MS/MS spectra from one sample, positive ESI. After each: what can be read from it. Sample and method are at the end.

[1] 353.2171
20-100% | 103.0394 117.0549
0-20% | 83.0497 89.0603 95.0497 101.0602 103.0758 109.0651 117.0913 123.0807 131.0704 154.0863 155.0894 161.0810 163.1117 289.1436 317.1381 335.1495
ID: C16H33O8+; most likely C16H32O8 as [M+H]+. No structure assigned. Confidence 0.97. Retention 314 s.
Peaks:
  163.1117 = C11H15O+
  161.0810 = C7H13O4+
  131.0704 = C6H11O3+
  117.0913 = C6H13O2+
  117.0549 = C5H9O3+
  109.0651 = C7H9O+
  103.0758 = C5H11O2+
  103.0394 = C4H7O3+
  95.0497 = C6H7O+
  89.0603 = C4H9O2+
  83.0497 = C5H7O+

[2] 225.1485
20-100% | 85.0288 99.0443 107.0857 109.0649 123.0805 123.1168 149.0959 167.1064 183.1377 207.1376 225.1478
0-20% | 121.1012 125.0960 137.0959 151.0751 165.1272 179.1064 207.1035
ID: Composition C13H21O3+; not identified further. Confidence 1.00. Retention 313 s.
Peaks:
  225.1478 = precursor
  207.1376 = C13H19O2+ (H2O lost)
  183.1377 = C11H19O2+ (C2H2O lost)
  179.1064 = C11H15O2+ (C2H6O lost)
  167.1064 = C10H15O2+ (C3H6O lost)
  165.1272 = C11H17O+ (C2H4O2 lost)
  151.0751 = C9H11O2+ (C4H10O lost)
  137.0959 = C9H13O+ (C4H8O2 lost)
  125.0960 = C8H13O+
  123.1168 = C9H15+
  109.0649 = C7H9O+
  107.0857 = C8H11+
  99.0443 = C5H7O2+
  85.0288 = C4H5O2+

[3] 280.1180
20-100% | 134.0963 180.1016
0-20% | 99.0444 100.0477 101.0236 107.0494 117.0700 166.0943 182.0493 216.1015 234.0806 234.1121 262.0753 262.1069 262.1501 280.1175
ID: C14H18NO5+; most likely C14H17NO5 as [M+H]+. No structure assigned. Confidence 1.00. Retention 307 s.
Peaks:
  280.1175 = precursor
  262.1069 = C14H16NO4+ (H2O lost)
  234.1121 = C13H16NO3+ (CH2O2 lost)
  216.1015 = C13H14NO2+ (CH2O2 + H2O lost)
  180.1016 = C10H14NO2+
  134.0963 = C9H12N+
  117.0700 = C9H9+
  107.0494 = C7H7O+
  101.0236 = C4H5O3+
  99.0444 = C5H7O2+

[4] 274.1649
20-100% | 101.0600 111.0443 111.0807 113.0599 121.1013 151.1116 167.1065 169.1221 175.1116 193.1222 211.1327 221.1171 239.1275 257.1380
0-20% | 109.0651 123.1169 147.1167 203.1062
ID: Composition C13H24NO5+; not identified further. Confidence 1.00. Retention 310 s.
Peaks:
  257.1380 = C13H21O5+ (NH3 lost)
  239.1275 = C13H19O4+ (H2O + NH3 lost)
  221.1171 = C13H17O3+ (2 H2O + NH3 lost)
  211.1327 = C12H19O3+ (CH5NO2 lost)
  203.1062 = C13H15O2+ (H9NO3 lost)
  193.1222 = C12H17O2+ (CH7NO3 lost)
  175.1116 = C12H15O+ (CH9NO4 lost)
  169.1221 = C10H17O2+
  167.1065 = C10H15O2+
  151.1116 = C10H15O+
  147.1167 = C11H15+
  123.1169 = C9H15+
  113.0599 = C6H9O2+
  111.0807 = C7H11O+
  111.0443 = C6H7O2+
  109.0651 = C7H9O+
  101.0600 = C5H9O2+

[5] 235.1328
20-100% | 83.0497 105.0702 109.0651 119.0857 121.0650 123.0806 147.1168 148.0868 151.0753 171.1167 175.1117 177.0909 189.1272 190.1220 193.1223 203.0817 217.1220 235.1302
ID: No annotation. Retention 298 s.

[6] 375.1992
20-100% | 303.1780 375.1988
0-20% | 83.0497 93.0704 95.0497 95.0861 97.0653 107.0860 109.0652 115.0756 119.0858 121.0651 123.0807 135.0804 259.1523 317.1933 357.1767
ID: C16H32NaO8+; most likely C16H32O8 as [M+Na]+. No structure assigned. Confidence 0.96. Retention 313 s.
Peaks:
  375.1988 = precursor
  317.1933 = C14H30NaO6+ (C2H2O2 lost)
  303.1780 = C13H28NaO6+ (C3H4O2 lost)
  259.1523 = C11H24NaO5+
  95.0497 = C6H7O+

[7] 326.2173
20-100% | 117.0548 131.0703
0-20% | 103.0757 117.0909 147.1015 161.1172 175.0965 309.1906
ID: C14H32NO7+; most likely C14H28O7 as [M+NH4]+. No structure assigned. Confidence 0.98. Retention 299 s.
Peaks:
  309.1906 = C14H29O7+ (NH3 lost)
  175.0965 = C8H15O4+
  131.0703 = C6H11O3+
  117.0548 = C5H9O3+
  103.0757 = C5H11O2+

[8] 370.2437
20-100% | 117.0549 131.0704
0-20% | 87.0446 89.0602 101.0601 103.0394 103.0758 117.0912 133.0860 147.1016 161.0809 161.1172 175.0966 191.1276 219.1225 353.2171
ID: C16H36NO8+; most likely C16H32O8 as [M+NH4]+. No structure assigned. Confidence 0.97. Retention 312 s.
Peaks:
  353.2171 = C16H33O8+ (NH3 lost)
  175.0966 = C8H15O4+
  161.0809 = C7H13O4+
  147.1016 = C7H15O3+
  131.0704 = C6H11O3+
  117.0549 = C5H9O3+
  103.0758 = C5H11O2+
  103.0394 = C4H7O3+
  89.0602 = C4H9O2+

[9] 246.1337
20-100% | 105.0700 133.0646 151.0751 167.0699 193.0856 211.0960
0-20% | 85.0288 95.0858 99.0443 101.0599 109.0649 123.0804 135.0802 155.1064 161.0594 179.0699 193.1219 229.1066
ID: C11H20NO5+; most likely C11H16O5 as [M+NH4]+. No structure assigned. Confidence 0.99. Retention 315 s.
Peaks:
  229.1066 = C11H17O5+ (NH3 lost)
  211.0960 = C11H15O4+ (H2O + NH3 lost)
  193.0856 = C11H13O3+ (2 H2O + NH3 lost)
  179.0699 = C10H11O3+ (CH9NO2 lost)
  167.0699 = C9H11O3+ (C2H9NO2 lost)
  161.0594 = C10H9O2+ (CH11NO3 lost)
  155.1064 = C9H15O2+ (C2H5NO3 lost)
  151.0751 = C9H11O2+ (C2H9NO3 lost)
  133.0646 = C9H9O+
  109.0649 = C7H9O+
  105.0700 = C8H9+
  101.0599 = C5H9O2+
  99.0443 = C5H7O2+
  95.0858 = C7H11+
  85.0288 = C4H5O2+

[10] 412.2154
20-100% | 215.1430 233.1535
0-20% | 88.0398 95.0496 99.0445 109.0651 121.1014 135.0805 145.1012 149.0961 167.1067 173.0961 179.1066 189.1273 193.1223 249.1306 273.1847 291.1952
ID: C21H34NO5S+; most likely C21H33NO5S as [M+H]+. No structure assigned. Confidence 0.86. Retention 305 s.
Peaks:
  291.1952 = C18H27O3+
  273.1847 = C18H25O2+
  249.1306 = C15H21OS+
  233.1535 = C15H21O2+
  215.1430 = C15H19O+
  193.1223 = C12H17O2+
  189.1273 = C13H17O+
  179.1066 = C11H15O2+
  173.0961 = C12H13O+
  167.1067 = C10H15O2+
  109.0651 = C7H9O+
  99.0445 = C5H7O2+
  95.0496 = C6H7O+
  88.0398 = C3H6NO2+

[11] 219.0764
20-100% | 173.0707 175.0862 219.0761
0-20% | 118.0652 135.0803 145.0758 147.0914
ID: C11H11N2O3+; most likely C11H10N2O3 as [M+H]+. No structure assigned. Confidence 0.88. Retention 297 s.
Peaks:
  219.0761 = precursor
  175.0862 = C10H11N2O+ (CO2 lost)
  173.0707 = C10H9N2O+ (CH2O2 lost)
  145.0758 = C9H9N2+ (C2H2O3 lost)
  118.0652 = C8H8N+

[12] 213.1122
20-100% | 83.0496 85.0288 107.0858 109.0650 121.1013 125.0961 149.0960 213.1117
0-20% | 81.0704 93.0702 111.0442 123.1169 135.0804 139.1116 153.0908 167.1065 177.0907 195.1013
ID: C11H17O4+; most likely C11H16O4 as [M+H]+. No structure assigned. Confidence 0.86. Retention 310 s.
Peaks:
  213.1117 = precursor
  195.1013 = C11H15O3+ (H2O lost)
  177.0907 = C11H13O2+ (2 H2O lost)
  167.1065 = C10H15O2+ (CH2O2 lost)
  153.0908 = C9H13O2+ (C2H4O2 lost)
  139.1116 = C9H15O+ (C2H2O3 lost)
  125.0961 = C8H13O+ (C3H4O3 lost)
  123.1169 = C9H15+ (C2H2O4 lost)
  111.0442 = C6H7O2+
  109.0650 = C7H9O+
  107.0858 = C8H11+
  93.0702 = C7H9+
  85.0288 = C4H5O2+
  83.0496 = C5H7O+
  81.0704 = C6H9+

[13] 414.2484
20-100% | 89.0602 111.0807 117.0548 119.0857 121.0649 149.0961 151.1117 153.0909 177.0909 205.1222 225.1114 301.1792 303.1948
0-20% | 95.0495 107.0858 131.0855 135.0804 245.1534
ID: C21H36NO7+; most likely C21H32O7 as [M+NH4]+. No structure assigned. Confidence 0.98. Retention 301 s.
Peaks:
  303.1948 = C19H27O3+
  301.1792 = C19H25O3+
  225.1114 = C12H17O4+
  205.1222 = C13H17O2+
  177.0909 = C11H13O2+
  153.0909 = C9H13O2+
  151.1117 = C10H15O+
  131.0855 = C10H11+
  121.0649 = C8H9O+
  119.0857 = C9H11+
  117.0548 = C5H9O3+
  111.0807 = C7H11O+
  107.0858 = C8H11+
  95.0495 = C6H7O+
  89.0602 = C4H9O2+

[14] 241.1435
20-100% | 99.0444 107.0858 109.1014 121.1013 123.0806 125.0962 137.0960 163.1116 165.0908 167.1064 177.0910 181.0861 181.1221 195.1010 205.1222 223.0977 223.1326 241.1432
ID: C13H21O4+; most likely C13H20O4 as [M+H]+. No structure assigned. Confidence 0.93. Retention 304 s.
Peaks:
  241.1432 = precursor
  223.1326 = C13H19O3+ (H2O lost)
  205.1222 = C13H17O2+ (2 H2O lost)
  195.1010 = C11H15O3+ (C2H6O lost)
  181.1221 = C11H17O2+ (C2H4O2 lost)
  181.0861 = C10H13O3+ (C3H8O lost)
  177.0910 = C11H13O2+ (C2H8O2 lost)
  167.1064 = C10H15O2+ (C3H6O2 lost)
  165.0908 = C10H13O2+ (C3H8O2 lost)
  163.1116 = C11H15O+ (C2H6O3 lost)
  137.0960 = C9H13O+
  125.0962 = C8H13O+
  109.1014 = C8H13+
  107.0858 = C8H11+
  99.0444 = C5H7O2+

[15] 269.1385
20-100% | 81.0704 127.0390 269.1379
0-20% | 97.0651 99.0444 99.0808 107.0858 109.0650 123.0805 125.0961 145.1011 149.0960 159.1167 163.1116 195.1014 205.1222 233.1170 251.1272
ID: Composition C14H21O5+; not identified further. Confidence 1.00. Retention 309 s.
Peaks:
  269.1379 = precursor
  251.1272 = C14H19O4+ (H2O lost)
  233.1170 = C14H17O3+ (2 H2O lost)
  205.1222 = C13H17O2+ (CH2O2 + H2O lost)
  195.1014 = C11H15O3+ (C3H6O2 lost)
  163.1116 = C11H15O+
  159.1167 = C12H15+
  127.0390 = C6H7O3+
  125.0961 = C8H13O+
  109.0650 = C7H9O+
  107.0858 = C8H11+
  99.0808 = C6H11O+
  99.0444 = C5H7O2+
  97.0651 = C6H9O+
  81.0704 = C6H9+

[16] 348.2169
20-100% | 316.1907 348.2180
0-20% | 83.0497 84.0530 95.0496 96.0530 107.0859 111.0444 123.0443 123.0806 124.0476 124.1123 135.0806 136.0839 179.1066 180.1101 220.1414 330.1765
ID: Composition C20H30NO4+; not identified further. Confidence 0.97. Retention 299 s.
Peaks:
  348.2180 = precursor
  316.1907 = C19H26NO3+ (CH4O lost)
  179.1066 = C11H15O2+
  124.1123 = C8H14N+
  123.0443 = C7H7O2+
  111.0444 = C6H7O2+
  107.0859 = C8H11+
  95.0496 = C6H7O+
  83.0497 = C5H7O+

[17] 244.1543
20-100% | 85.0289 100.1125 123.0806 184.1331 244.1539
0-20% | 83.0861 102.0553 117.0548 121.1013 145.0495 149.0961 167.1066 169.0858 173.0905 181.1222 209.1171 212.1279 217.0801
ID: Composition C12H22NO4+; not identified further. Confidence 1.00. Retention 312 s.
Peaks:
  244.1539 = precursor
  212.1279 = C11H18NO3+ (CH4O lost)
  209.1171 = C12H17O3+ (H2O + NH3 lost)
  184.1331 = C10H18NO2+ (C2H4O2 lost)
  181.1222 = C11H17O2+ (CH5NO2 lost)
  169.0858 = C9H13O3+ (C3H9NO lost)
  167.1066 = C10H15O2+ (C2H7NO2 lost)
  145.0495 = C6H9O4+ (C6H13N lost)
  117.0548 = C5H9O3+
  102.0553 = C4H8NO2+
  100.1125 = C6H14N+
  85.0289 = C4H5O2+
  83.0861 = C6H11+

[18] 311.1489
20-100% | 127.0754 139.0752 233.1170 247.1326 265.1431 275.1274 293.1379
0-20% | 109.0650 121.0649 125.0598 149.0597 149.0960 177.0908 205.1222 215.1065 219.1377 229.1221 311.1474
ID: C16H23O6+; most likely C16H22O6 as [M+H]+. No structure assigned. Confidence 0.93. Retention 307 s.
Peaks:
  311.1474 = precursor
  293.1379 = C16H21O5+ (H2O lost)
  275.1274 = C16H19O4+ (2 H2O lost)
  265.1431 = C15H21O4+ (CH2O2 lost)
  247.1326 = C15H19O3+ (CH2O2 + H2O lost)
  233.1170 = C14H17O3+ (C2H6O3 lost)
  229.1221 = C15H17O2+ (CH6O4 lost)
  219.1377 = C14H19O2+ (C2H4O4 lost)
  215.1065 = C14H15O2+ (C2H8O4 lost)
  205.1222 = C13H17O2+
  177.0908 = C11H13O2+
  149.0597 = C9H9O2+
  139.0752 = C8H11O2+
  127.0754 = C7H11O2+
  125.0598 = C7H9O2+
  121.0649 = C8H9O+
  109.0650 = C7H9O+

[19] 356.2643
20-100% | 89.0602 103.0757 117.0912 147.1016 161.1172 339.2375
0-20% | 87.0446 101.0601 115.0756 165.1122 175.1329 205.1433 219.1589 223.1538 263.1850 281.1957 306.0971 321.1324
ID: C16H38NO7+; most likely C16H34O7 as [M+NH4]+. No structure assigned. Class: Organooxygen compounds. Confidence 0.98. Retention 299 s.
Ranked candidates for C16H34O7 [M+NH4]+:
  OCCCOCCCOCCCOCCCOCCOCCO (in silico) 7%
  CC(O)COC(C)COC(C)COC(C)COCCOCCO 4%
  something else 89%
Peaks:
  339.2375 = C16H35O7+ (NH3 lost)
  281.1957 = C13H29O6+ (C3H9NO lost)
  223.1538 = C10H23O5+
  175.1329 = C9H19O3+
  165.1122 = C7H17O4+
  161.1172 = C8H17O3+
  147.1016 = C7H15O3+
  117.0912 = C6H13O2+
  115.0756 = C6H11O2+
  103.0757 = C5H11O2+
  101.0601 = C5H9O2+
  89.0602 = C4H9O2+
  87.0446 = C4H7O2+

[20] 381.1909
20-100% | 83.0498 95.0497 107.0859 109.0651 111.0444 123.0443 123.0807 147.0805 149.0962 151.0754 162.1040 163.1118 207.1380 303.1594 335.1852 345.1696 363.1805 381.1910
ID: C20H29O7+; most likely C20H28O7 as [M+H]+. No structure assigned. Confidence 0.91. Retention 303 s.
Peaks:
  381.1910 = precursor
  363.1805 = C20H27O6+ (H2O lost)
  345.1696 = C20H25O5+ (2 H2O lost)
  335.1852 = C19H27O5+ (CH2O2 lost)
  303.1594 = C18H23O4+ (C2H6O3 lost)
  207.1380 = C13H19O2+
  163.1118 = C11H15O+
  162.1040 = C11H14O+•
  151.0754 = C9H11O2+
  147.0805 = C10H11O+
  123.0443 = C7H7O2+
  111.0444 = C6H7O2+
  109.0651 = C7H9O+
  107.0859 = C8H11+
  95.0497 = C6H7O+
  83.0498 = C5H7O+

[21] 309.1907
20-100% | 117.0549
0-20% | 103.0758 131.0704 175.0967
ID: C14H29O7+; most likely C14H28O7 as [M+H]+. No structure assigned. Confidence 0.95. Retention 299 s.
Peaks:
  131.0704 = C6H11O3+
  117.0549 = C5H9O3+
  103.0758 = C5H11O2+

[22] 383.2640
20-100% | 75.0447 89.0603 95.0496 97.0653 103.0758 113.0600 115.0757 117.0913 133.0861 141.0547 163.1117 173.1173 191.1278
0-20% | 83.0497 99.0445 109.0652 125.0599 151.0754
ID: C18H39O8+; most likely C18H38O8 as [M+H]+. No structure assigned. Confidence 0.94. Retention 311 s.
Peaks:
  191.1278 = C9H19O4+
  173.1173 = C9H17O3+
  163.1117 = C11H15O+
  151.0754 = C9H11O2+
  141.0547 = C7H9O3+
  125.0599 = C7H9O2+
  117.0913 = C6H13O2+
  115.0757 = C6H11O2+
  113.0600 = C6H9O2+
  109.0652 = C7H9O+
  103.0758 = C5H11O2+
  99.0445 = C5H7O2+
  97.0653 = C6H9O+
  95.0496 = C6H7O+
  89.0603 = C4H9O2+
  83.0497 = C5H7O+
  75.0447 = C3H7O2+

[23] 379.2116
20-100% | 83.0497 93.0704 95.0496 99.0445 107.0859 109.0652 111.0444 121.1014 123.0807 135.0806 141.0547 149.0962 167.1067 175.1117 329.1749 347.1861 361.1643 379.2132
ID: Composition C21H31O6+; not identified further. Confidence 0.99. Retention 313 s.
Peaks:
  379.2132 = precursor
  347.1861 = C20H27O5+ (CH4O lost)
  329.1749 = C20H25O4+ (CH6O2 lost)
  175.1117 = C12H15O+
  167.1067 = C10H15O2+
  141.0547 = C7H9O3+
  111.0444 = C6H7O2+
  109.0652 = C7H9O+
  107.0859 = C8H11+
  99.0445 = C5H7O2+
  95.0496 = C6H7O+
  93.0704 = C7H9+
  83.0497 = C5H7O+

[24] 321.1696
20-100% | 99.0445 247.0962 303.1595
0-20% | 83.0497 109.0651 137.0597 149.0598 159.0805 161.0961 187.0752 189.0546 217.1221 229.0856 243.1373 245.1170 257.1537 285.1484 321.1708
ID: Composition C18H25O5+; not identified further. Possibly formed in the source. Confidence 1.00. Retention 303 s.
Peaks:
  321.1708 = precursor
  303.1595 = C18H23O4+ (H2O lost)
  285.1484 = C18H21O3+ (2 H2O lost)
  257.1537 = C17H21O2+ (CH2O2 + H2O lost)
  247.0962 = C14H15O4+ (C4H10O lost)
  245.1170 = C15H17O3+ (C3H8O2 lost)
  243.1373 = C16H19O2+ (C2H6O3 lost)
  217.1221 = C14H17O2+
  189.0546 = C11H9O3+
  187.0752 = C12H11O2+
  161.0961 = C11H13O+
  159.0805 = C11H11O+
  149.0598 = C9H9O2+
  137.0597 = C8H9O2+
  109.0651 = C7H9O+
  99.0445 = C5H7O2+
  83.0497 = C5H7O+

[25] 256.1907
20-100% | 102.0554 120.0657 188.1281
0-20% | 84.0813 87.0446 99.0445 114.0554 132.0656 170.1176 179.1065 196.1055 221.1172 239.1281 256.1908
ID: Composition C14H26NO3+; not identified further. Confidence 0.99. Retention 311 s.
Peaks:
  256.1908 = precursor
  188.1281 = C9H18NO3+ (C5H8 lost)
  170.1176 = C9H16NO2+ (C5H10O lost)
  132.0656 = C5H10NO3+
  120.0657 = C4H10NO3+
  102.0554 = C4H8NO2+
  87.0446 = C4H7O2+
  84.0813 = C5H10N+

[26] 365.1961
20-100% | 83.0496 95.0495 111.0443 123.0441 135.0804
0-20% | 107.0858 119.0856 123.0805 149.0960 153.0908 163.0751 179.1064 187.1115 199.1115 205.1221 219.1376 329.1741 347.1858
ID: C20H29O6+; most likely C20H28O6 as [M+H]+. No structure assigned. Confidence 0.85. Retention 297 s.
Peaks:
  347.1858 = C20H27O5+ (H2O lost)
  329.1741 = C20H25O4+ (2 H2O lost)
  219.1376 = C14H19O2+
  205.1221 = C13H17O2+
  199.1115 = C14H15O+
  187.1115 = C13H15O+
  179.1064 = C11H15O2+
  163.0751 = C10H11O2+
  153.0908 = C9H13O2+
  123.0441 = C7H7O2+
  119.0856 = C9H11+
  111.0443 = C6H7O2+
  107.0858 = C8H11+
  95.0495 = C6H7O+
  83.0496 = C5H7O+

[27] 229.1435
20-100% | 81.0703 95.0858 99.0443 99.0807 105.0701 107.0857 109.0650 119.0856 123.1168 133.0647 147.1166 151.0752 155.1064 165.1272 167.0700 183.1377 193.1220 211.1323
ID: C12H21O4+; most likely C12H20O4 as [M+H]+. No structure assigned. Confidence 0.86. Retention 315 s.
Peaks:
  211.1323 = C12H19O3+ (H2O lost)
  193.1220 = C12H17O2+ (2 H2O lost)
  183.1377 = C11H19O2+ (CH2O2 lost)
  167.0700 = C9H11O3+ (C3H10O lost)
  165.1272 = C11H17O+ (CH2O2 + H2O lost)
  155.1064 = C9H15O2+ (C3H6O2 lost)
  151.0752 = C9H11O2+ (C3H10O2 lost)
  147.1166 = C11H15+ (CH6O4 lost)
  133.0647 = C9H9O+ (C3H12O3 lost)
  123.1168 = C9H15+
  119.0856 = C9H11+
  109.0650 = C7H9O+
  107.0857 = C8H11+
  105.0701 = C8H9+
  99.0807 = C6H11O+
  99.0443 = C5H7O2+
  95.0858 = C7H11+
  81.0703 = C6H9+

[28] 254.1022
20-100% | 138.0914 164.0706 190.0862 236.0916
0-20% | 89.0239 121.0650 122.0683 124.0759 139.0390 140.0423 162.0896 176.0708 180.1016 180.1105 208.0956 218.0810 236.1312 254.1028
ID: C12H16NO5+; most likely C12H15NO5 as [M+H]+. No structure assigned. Confidence 0.86. Retention 301 s.
Peaks:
  254.1028 = precursor
  236.0916 = C12H14NO4+ (H2O lost)
  218.0810 = C12H12NO3+ (2 H2O lost)
  190.0862 = C11H12NO2+ (CH2O2 + H2O lost)
  180.1016 = C10H14NO2+ (C2H2O3 lost)
  176.0708 = C10H10NO2+ (C2H6O3 lost)
  164.0706 = C9H10NO2+ (C3H6O3 lost)
  139.0390 = C7H7O3+
  138.0914 = C8H12NO+
  124.0759 = C7H10NO+
  121.0650 = C8H9O+

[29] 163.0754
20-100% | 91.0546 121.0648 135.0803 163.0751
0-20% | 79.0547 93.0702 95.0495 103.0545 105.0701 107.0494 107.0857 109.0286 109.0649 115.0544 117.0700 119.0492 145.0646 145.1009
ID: Composition C10H11O2+; not identified further. Confidence 1.00. Retention 304 s.
Peaks:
  163.0751 = precursor
  145.0646 = C10H9O+ (H2O lost)
  121.0648 = C8H9O+ (C2H2O lost)
  119.0492 = C8H7O+ (C2H4O lost)
  117.0700 = C9H9+ (CH2O2 lost)
  115.0544 = C9H7+ (CH4O2 lost)
  109.0649 = C7H9O+ (C3H2O lost)
  109.0286 = C6H5O2+ (C4H6 lost)
  107.0857 = C8H11+ (C2O2 lost)
  107.0494 = C7H7O+ (C3H4O lost)
  105.0701 = C8H9+ (C2H2O2 lost)
  103.0545 = C8H7+ (C2H4O2 lost)
  95.0495 = C6H7O+ (C4H4O lost)
  93.0702 = C7H9+ (C3H2O2 lost)
  91.0546 = C7H7+ (C3H4O2 lost)
  79.0547 = C6H7+ (C4H4O2 lost)

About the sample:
Organism listed for the study: Bacillariophyta
MS platform: Q Exactive
Preparation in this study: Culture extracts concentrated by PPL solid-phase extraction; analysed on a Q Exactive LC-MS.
Extract: PPL solid-phase extraction
Dataset: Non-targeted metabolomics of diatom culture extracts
Keywords: Diatom, Exometabolome, Environmental Metabolomics
Accession: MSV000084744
